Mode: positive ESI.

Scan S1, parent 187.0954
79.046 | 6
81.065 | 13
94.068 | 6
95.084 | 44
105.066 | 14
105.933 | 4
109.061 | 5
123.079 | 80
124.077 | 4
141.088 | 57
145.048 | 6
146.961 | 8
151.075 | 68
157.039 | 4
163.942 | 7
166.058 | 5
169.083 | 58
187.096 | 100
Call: Likely formula C9H14O4 ([M+H]+, ion C9H15O4+). Retention 144 s.
Ranked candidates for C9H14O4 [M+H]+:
3-(7-oxooxepan-2-yl)propanoic acid, O=C(O)CCC1CCCCC(=O)O1, p=0.06
other, p=0.94
Fragment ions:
95.084: C7H11+
123.079: C8H11O+
145.048: C6H9O4+
151.075: C9H11O2+
187.096: C9H15O4+ precursor

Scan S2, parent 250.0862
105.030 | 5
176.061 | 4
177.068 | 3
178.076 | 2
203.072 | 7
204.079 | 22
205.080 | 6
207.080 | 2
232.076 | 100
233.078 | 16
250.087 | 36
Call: Ion formula C16H12NO2+; adduct and structure open. Retention 314 s.
Fragment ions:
204.079: C15H10N+
232.076: C16H10NO+
250.087: C16H12NO2+ precursor

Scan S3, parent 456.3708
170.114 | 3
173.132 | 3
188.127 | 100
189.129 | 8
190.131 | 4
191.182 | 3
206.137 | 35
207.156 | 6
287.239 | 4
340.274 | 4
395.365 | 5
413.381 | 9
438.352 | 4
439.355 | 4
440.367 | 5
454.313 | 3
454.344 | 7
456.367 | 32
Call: Ion formula C26H50NO5+; adduct and structure open. Retention 321 s.
Fragment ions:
188.127: C9H18NO3+
206.137: C9H20NO4+
207.156: C10H23O4+
438.352: C26H48NO4+
456.367: C26H50NO5+ precursor

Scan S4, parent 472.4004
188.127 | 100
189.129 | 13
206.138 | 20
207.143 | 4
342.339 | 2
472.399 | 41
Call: Ion formula C27H54NO5+; adduct and structure open. Retention 347 s.
Fragment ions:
188.127: C9H18NO3+
206.138: C9H20NO4+
472.399: C27H54NO5+ precursor

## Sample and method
Organism: Homo sapiens
Mass spectrometer: maXis
This injection: clinical group: healthy; material: skin
Dataset: DrugMetabolism
